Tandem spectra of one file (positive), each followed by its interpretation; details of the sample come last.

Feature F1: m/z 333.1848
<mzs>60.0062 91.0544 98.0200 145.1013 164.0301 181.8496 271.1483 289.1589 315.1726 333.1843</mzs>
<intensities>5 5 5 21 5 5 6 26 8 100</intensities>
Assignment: The ion is C23H25O2+. tR 1088 s.
Peaks:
- 91.0544 C7H7+
- 145.1013 C11H13+
- 271.1483 C21H19+ loss of C2H6O2
- 289.1589 C21H21O+ loss of C2H4O
- 333.1843 precursor

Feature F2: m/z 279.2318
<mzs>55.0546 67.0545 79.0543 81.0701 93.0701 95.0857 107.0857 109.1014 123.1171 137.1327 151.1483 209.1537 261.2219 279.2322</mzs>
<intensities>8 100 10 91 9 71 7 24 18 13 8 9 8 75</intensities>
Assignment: The ion is C18H31O2+. Class: Fatty Acyls. tR 1088 s.
Peaks:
- 55.0546 C4H7+
- 67.0545 C5H7+
- 79.0543 C6H7+
- 81.0701 C6H9+
- 93.0701 C7H9+
- 95.0857 C7H11+
- 107.0857 C8H11+
- 109.1014 C8H13+
- 123.1171 C9H15+
- 137.1327 C10H17+
- 151.1483 C11H19+
- 209.1537 C13H21O2+ loss of C5H10
- 261.2219 C18H29O+ loss of H2O
- 279.2322 precursor

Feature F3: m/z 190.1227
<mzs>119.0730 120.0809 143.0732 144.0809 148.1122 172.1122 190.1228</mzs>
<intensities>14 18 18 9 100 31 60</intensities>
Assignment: C12H16NO+; most likely C12H15NO as [M+H]+. No structure assigned. tR 1090 s.
Peaks:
- 119.0730 C8H9N+•
- 120.0809 C8H10N+ loss of C4H6O
- 143.0732 C10H9N+•
- 144.0809 C10H10N+ loss of C2H6O
- 148.1122 C10H14N+ loss of C2H2O
- 172.1122 C12H14N+ loss of H2O
- 190.1228 precursor

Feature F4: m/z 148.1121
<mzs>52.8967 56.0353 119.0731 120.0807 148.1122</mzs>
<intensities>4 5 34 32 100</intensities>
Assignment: C10H14N+; most likely C10H13N as [M+H]+. No structure assigned. tR 1091 s.
Candidates, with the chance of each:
- 0.12 2-(N-ethylanilino)ethanol, CCN(CCO)c1ccccc1 as [M+H-H2O]+
- 0.04 1-(3-ethylphenyl)aziridine, CCc1cccc(N2CC2)c1 as [M+H]+
- 0.84 not listed
Peaks:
- 119.0731 C8H9N+•
- 120.0807 C8H10N+ loss of C2H4
- 148.1122 precursor

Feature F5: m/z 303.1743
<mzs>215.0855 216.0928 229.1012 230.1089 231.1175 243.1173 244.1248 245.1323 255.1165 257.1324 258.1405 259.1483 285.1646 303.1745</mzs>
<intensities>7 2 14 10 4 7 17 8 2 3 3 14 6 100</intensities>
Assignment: The ion is C22H23O+. tR 1092 s.
Peaks:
- 215.0855 C17H11+ loss of C5H12O
- 216.0928 C17H12+•
- 229.1012 C18H13+ loss of C4H10O
- 230.1089 C18H14+•
- 231.1175 C18H15+ loss of C4H8O
- 243.1173 C19H15+ loss of C3H8O
- 244.1248 C19H16+•
- 245.1323 C19H17+ loss of C3H6O
- 255.1165 C20H15+ loss of C2H8O
- 257.1324 C20H17+ loss of C2H6O
- 258.1405 C20H18+•
- 259.1483 C20H19+ loss of C2H4O
- 285.1646 C22H21+ loss of H2O
- 303.1745 precursor

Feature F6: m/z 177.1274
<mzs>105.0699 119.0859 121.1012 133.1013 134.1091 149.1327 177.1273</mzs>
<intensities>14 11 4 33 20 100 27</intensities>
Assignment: The ion is C12H17O+. Class: Benzene and substituted derivatives. tR 1093 s.
Peaks:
- 105.0699 C8H9+ loss of C4H8O
- 119.0859 C9H11+ loss of C3H6O
- 121.1012 C9H13+ loss of C3H4O
- 133.1013 C10H13+ loss of C2H4O
- 134.1091 C10H14+•
- 149.1327 C11H17+ loss of CO
- 177.1273 precursor

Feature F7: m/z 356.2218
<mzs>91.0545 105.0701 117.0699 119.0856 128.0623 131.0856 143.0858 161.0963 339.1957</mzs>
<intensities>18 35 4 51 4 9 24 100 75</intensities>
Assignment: The ion is C22H30NO3+. tR 1094 s.
Peaks:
- 91.0545 C7H7+
- 105.0701 C8H9+
- 117.0699 C9H9+
- 119.0856 C9H11+
- 131.0856 C10H11+
- 143.0858 C11H11+
- 161.0963 C11H13O+
- 339.1957 C22H27O3+ loss of NH3

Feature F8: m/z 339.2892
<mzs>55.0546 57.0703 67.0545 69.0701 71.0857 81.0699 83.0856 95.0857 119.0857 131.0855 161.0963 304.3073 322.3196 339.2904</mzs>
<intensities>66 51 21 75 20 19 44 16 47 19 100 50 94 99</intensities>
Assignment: The ion is C21H39O3+. tR 1096 s.
Peaks:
- 55.0546 C4H7+
- 57.0703 C4H9+
- 67.0545 C5H7+
- 69.0701 C5H9+
- 71.0857 C5H11+
- 81.0699 C6H9+
- 83.0856 C6H11+
- 95.0857 C7H11+
- 119.0857 C9H11+
- 131.0855 C10H11+
- 161.0963 C11H13O+
- 339.2904 precursor

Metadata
Organism: Camellia sinensis
Mass spectrometer: Thermo Q-Exactive Focus
Study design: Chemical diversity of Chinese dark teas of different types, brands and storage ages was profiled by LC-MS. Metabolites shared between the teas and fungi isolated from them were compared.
Material: dark tea leaves
Data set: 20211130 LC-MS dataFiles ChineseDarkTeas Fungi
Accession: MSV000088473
